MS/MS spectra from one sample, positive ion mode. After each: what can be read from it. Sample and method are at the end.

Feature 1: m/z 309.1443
20-100%: 277.119 [C14H17N2O4+ (loss of CH4O)]	291.134 [C15H19N2O4+ (loss of H2O)]	309.145 [C15H21N2O5+ precursor]. 5-20%: 120.081 [C8H10N+]	124.076 [C7H10NO+]	138.091 [C8H12NO+]	161.096 [C11H13O+]	175.111 [C12H15O+]	189.090	203.105	204.103 [C12H14NO2+]	232.097 [C13H14NO3+ (loss of C2H7NO2)]	245.120	246.112 [C14H16NO3+ (loss of CH5NO2)]	249.124 [C13H17N2O3+ (loss of C2H4O2)]	259.108 [C14H15N2O3+ (loss of CH6O2)]	263.138	264.123 [C14H18NO4+ (loss of CH3NO)]	291.096	291.171	292.117. 0-5%: 133.101 [C10H13+]	166.087 [C9H12NO2+]	185.095	217.123 [C14H17O2+ (loss of CH4N2O3)]	231.113 [C13H15N2O2+ (loss of C2H6O3)]	277.082	277.155.
Ion formula C15H21N2O5+; adduct and structure open. RT = 208 s

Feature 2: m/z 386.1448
20-100%: 173.096	189.091	203.107 [C13H15O2+]	215.106	217.086 [C13H13O3+]	231.102 [C14H15O3+]	245.080	259.098 [C15H15O4+]	259.131	261.113 [C15H17O4+]	277.108 [C15H17O5+]	287.092 [C16H15O5+ (loss of CH9NO4)]	287.128	291.087 [C15H15O6+ (loss of C2H9NO3)]	305.102 [C16H17O6+ (loss of CH7NO3)]	305.139	309.099 [C15H17O7+ (loss of C2H7NO2)]	315.123	323.112 [C16H19O7+ (loss of CH5NO2)]	333.097 [C17H17O7+ (loss of 2 H2O + NH3)]	333.134	337.093 [C16H17O8+ (loss of CH7NO)]	351.108 [C17H19O8+ (loss of H2O + NH3)]	351.145	354.141	368.128	369.115	369.163.
Ion C17H24NO9+, likely [M+NH4]+ of C17H20O9; structure open. RT = 209 s

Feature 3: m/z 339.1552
20-100%: 307.129 [C15H19N2O5+ (loss of CH4O)]	321.144 [C16H21N2O5+ (loss of H2O)]	322.129 [C16H20NO6+ (loss of NH3)]	339.156 [C16H23N2O6+ precursor]. 5-20%: 105.070 [C8H9+]	124.076 [C7H10NO+]	136.076 [C8H10NO+]	145.101 [C11H13+]	157.101 [C12H13+]	159.117 [C12H15+]	173.096 [C12H13O+]	187.112 [C13H15O+]	201.090	215.106	261.123	262.107	275.096	275.131	276.124 [C15H18NO4+ (loss of CH5NO2)]	279.133 [C14H19N2O4+ (loss of C2H4O2)]	289.117	293.104	293.147	294.135 [C15H20NO5+ (loss of CH3NO)]	303.129	304.119 [C16H18NO5+ (loss of H2O + NH3)]	307.093	321.104.
Ion formula C16H23N2O6+; adduct and structure open. RT = 209 s

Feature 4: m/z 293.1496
20-100%: 261.123 [C14H17N2O3+ (loss of CH4O)]	293.151 [C15H21N2O4+ precursor]. 5-20%: 85.029 [C4H5O2+]	127.039 [C6H7O3+]	233.130 [C13H17N2O2+ (loss of C2H4O2)]	248.128 [C14H18NO3+ (loss of CH3NO)]	275.139 [C15H19N2O3+ (loss of H2O)]. 0-5%: 84.081 [C5H10N+]	124.076 [C7H10NO+]	136.076 [C8H10NO+]	145.101 [C11H13+]	159.117 [C12H15+]	163.087 [C9H11N2O+]	169.050 [C8H9O4+]	188.093 [C8H14NO4+]	201.124 [C9H17N2O3+ (loss of C6H4O)]	204.139 [C13H18NO+ (loss of C2H3NO3)]	216.102 [C13H14NO2+ (loss of C2H7NO2)]	219.117	229.097 [C13H13N2O2+ (loss of C2H8O2)]	233.092	243.113 [C14H15N2O2+ (loss of CH6O2)]	247.147	249.160 [C14H21N2O2+ (loss of CO2)]	257.186	261.088	275.102	276.122.
Ion formula C15H21N2O4+; adduct and structure open. RT = 210 s

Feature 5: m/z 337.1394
20-100%: 305.113 [C15H17N2O5+ (loss of CH4O)]	319.128	337.139 [C16H21N2O6+ precursor]. 5-20%: 86.097 [C5H12N+]	145.101 [C11H13+]	157.102 [C12H13+]	171.117 [C13H15+]	173.096 [C12H13O+]	227.105	231.103 [C14H15O3+]	232.097 [C13H14NO3+]	245.092 [C13H13N2O3+ (loss of C3H8O3)]	250.107	259.107 [C11H17NO6+•]	260.092 [C14H14NO4+ (loss of C2H7NO2)]	263.105	273.116	274.108 [C15H16NO4+ (loss of CH5NO2)]	277.117	277.153	287.103 [C15H15N2O4+ (loss of CH6O2)]	287.138	291.132	292.118 [C15H18NO5+ (loss of CH3NO)]	301.112	305.149	319.165	320.114 [C16H18NO6+ (loss of NH3)].
Ion formula C16H21N2O6+; adduct and structure open. RT = 210 s

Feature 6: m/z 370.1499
20-100%: 139.039 [C7H7O3+]	145.050 [C6H9O4+]	169.050 [C8H9O4+]	179.034 [C9H7O4+]	253.070	303.109 [C13H19O8+ (loss of C4H5N)]	335.113 [C17H19O7+ (loss of H2O + NH3)]	353.122. 5-20%: 75.045 [C3H7O2+]	85.029 [C4H5O2+]	99.008 [C4H3O3+]	111.044 [C6H7O2+]	127.039 [C6H7O3+]	171.065 [C8H11O4+]	211.060 [C10H11O5+]	239.054	289.107	292.119 [C15H18NO5+ (loss of C2H6O3)]	307.119 [C16H19O6+ (loss of CH5NO2)]	317.102 [C17H17O6+ (loss of 2 H2O + NH3)]	317.139	320.076	335.150	338.122	352.101	352.138	353.161	370.151 [C17H24NO8+ precursor].
Ion formula C17H24NO8+; adduct and structure open. RT = 210 s

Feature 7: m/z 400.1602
20-100%: 215.107 [C14H15O2+]	229.122 [C15H17O2+]	231.101	255.101	259.097 [C15H15O4+]	273.113 [C16H17O4+]	291.123 [C16H19O5+]	301.107 [C17H17O5+ (loss of CH9NO4)]	305.103 [C16H17O6+ (loss of C2H9NO3)]	319.118 [C17H19O6+ (loss of CH7NO3)]	337.129 [C17H21O7+ (loss of CH5NO2)]	347.113 [C18H19O7+ (loss of 2 H2O + NH3)]	347.149	365.123 [C18H21O8+ (loss of H2O + NH3)]	365.161	383.134 [C18H23O9+ (loss of NH3)]. 5-20%: 189.091	213.091 [C14H13O2+]	241.086 [C15H13O3+]	243.101 [C15H15O3+]	257.117 [C16H17O3+]	287.092 [C16H15O5+]	301.144	323.114 [C16H19O7+ (loss of C2H7NO2)]	333.098 [C17H17O7+ (loss of CH9NO2)]	337.091	365.085	382.151 [C18H24NO8+ (loss of H2O)].
Ion formula C18H26NO9+; adduct and structure open. RT = 211 s

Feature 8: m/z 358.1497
20-100%: 109.065 [C7H9O+]	130.086	144.065	189.090	203.107 [C13H15O2+]	217.086 [C13H13O3+]	231.101 [C14H15O3+]	233.117 [C14H17O3+]	235.095	249.112 [C14H17O4+]	259.096 [C15H15O4+ (loss of CH9NO4)]	263.092 [C14H15O5+ (loss of C2H9NO3)]	277.107 [C15H17O5+ (loss of CH7NO3)]	295.118 [C15H19O6+ (loss of CH5NO2)]	305.102 [C16H17O6+ (loss of 2 H2O + NH3)]	305.138	323.113 [C16H19O7+ (loss of H2O + NH3)]	323.149	340.177	341.124 [C16H21O8+ (loss of NH3)]. 5-20%: 161.096 [C11H13O+]	173.096 [C12H13O+]	191.106 [C12H15O2+]	245.081 [C14H13O4+]	281.100	287.092 [C16H15O5+ (loss of H9NO3)]	340.140 [C16H22NO7+ (loss of H2O)]	341.160.
Ion formula C16H24NO8+; adduct and structure open. RT = 212 s

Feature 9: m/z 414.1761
20-100%: 99.045 [C5H7O2+]	155.034 [C7H7O4+]	169.050 [C8H9O4+]	187.060 [C8H11O5+]	333.134 [C18H21O6+ (loss of CH7NO3)]	361.128 [C19H21O7+ (loss of 2 H2O + NH3)]	379.101	379.139 [C19H23O8+ (loss of H2O + NH3)]. 5-20%: 75.045 [C3H7O2+]	83.050 [C5H7O+]	85.029 [C4H5O2+]	87.045 [C4H7O2+]	111.044 [C6H7O2+]	127.039 [C6H7O3+]	141.055 [C7H9O3+]	173.045 [C7H9O5+]	201.076 [C9H13O5+]	273.112 [C16H17O4+]	315.122	319.118 [C17H19O6+ (loss of C2H9NO3)]	333.096 [C17H17O7+ (loss of C2H11NO2)]	343.117 [C19H19O6+ (loss of H9NO3)]	351.107 [C17H19O8+ (loss of C2H9NO)]	351.145 [C18H23O7+ (loss of CH5NO2)]	361.091	397.112	397.158	414.181 [C19H28NO9+ precursor].
Ion C19H28NO9+, likely [M+NH4]+ of C19H24O9; structure open. RT = 213 s

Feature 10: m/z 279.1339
20-100%: 247.108 [C13H15N2O3+ (loss of CH4O)]	261.124 [C14H17N2O3+ (loss of H2O)]	279.135 [C14H19N2O4+ precursor]. 5-20%: 188.107 [C12H14NO+ (loss of C2H5NO3)]	219.116	229.097 [C13H13N2O2+ (loss of CH6O2)]	234.112 [C13H16NO3+ (loss of CH3NO)]	247.145. 0-5%: 84.081 [C5H10N+]	93.071 [C7H9+]	107.086 [C8H11+]	110.060 [C6H8NO+]	124.076 [C7H10NO+]	145.101 [C11H13+]	149.024 [C8H5O3+]	159.080 [C11H11O+]	173.095	190.123 [C12H16NO+ (loss of C2H3NO3)]	202.124 [C13H16NO+ (loss of CH3NO3)]	205.099	215.105	216.101	233.128	243.104	251.139 [C13H19N2O3+ (loss of CO)]	261.087	261.159	262.108 [C14H16NO4+ (loss of NH3)].
Ion formula C14H19N2O4+; adduct and structure open. RT = 215 s

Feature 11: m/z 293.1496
20-100%: 201.123 [C9H17N2O3+ (loss of C6H4O)]	275.139 [C15H19N2O3+ (loss of H2O)]	293.151 [C15H21N2O4+ precursor]. 5-20%: 84.081 [C5H10N+]	136.076 [C8H10NO+]	140.071 [C7H10NO2+]	169.097 [C8H13N2O2+]	172.097 [C8H14NO3+]	204.138 [C13H18NO+ (loss of C2H3NO3)]	233.131	247.146 [C14H19N2O2+ (loss of CH2O2)]	248.128 [C14H18NO3+ (loss of CH3NO)]	257.186	261.124 [C14H17N2O3+ (loss of CH4O)]	276.122. 0-5%: 85.029 [C4H5O2+]	124.076 [C7H10NO+]	146.081 [C6H12NO3+]	159.117 [C12H15+]	163.087 [C9H11N2O+]	173.096 [C12H13O+]	190.086 [C11H12NO2+]	201.103 [C12H13N2O+ (loss of C3H8O3)]	219.114 [C12H15N2O2+ (loss of C3H6O2)]	225.160	230.117 [C14H16NO2+ (loss of CH5NO2)]	261.087	275.102.
Ion formula C15H21N2O4+; adduct and structure open. RT = 216 s

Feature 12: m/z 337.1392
20-100%: 287.103 [C15H15N2O4+ (loss of CH6O2)]	305.113 [C15H17N2O5+ (loss of CH4O)]	319.127	337.139 [C16H21N2O6+ precursor]. 5-20%: 101.060 [C5H9O2+]	127.039 [C6H7O3+]	138.091 [C8H12NO+]	213.090	227.106	259.107 [C11H17NO6+•]	273.086	273.116	277.118	291.129	301.112	305.149	319.165	320.114 [C16H18NO6+ (loss of NH3)]. 0-5%: 124.076 [C7H10NO+]	135.081 [C9H11O+]	145.101 [C11H13+]	189.090	192.077	203.106	232.098 [C13H14NO3+]	255.103	263.102	274.107 [C15H16NO4+ (loss of CH5NO2)].
Ion formula C16H21N2O6+; adduct and structure open. RT = 216 s

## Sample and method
Source given for the study: environmental samples
Mass spectrometer: Q Exactive
Preparation in this study: Seawater dissolved organic matter extracted on PPL solid-phase cartridges; non-targeted LC-MS/MS on a Q Exactive.
Setting: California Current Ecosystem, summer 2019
Extract: PPL solid-phase extraction
Material: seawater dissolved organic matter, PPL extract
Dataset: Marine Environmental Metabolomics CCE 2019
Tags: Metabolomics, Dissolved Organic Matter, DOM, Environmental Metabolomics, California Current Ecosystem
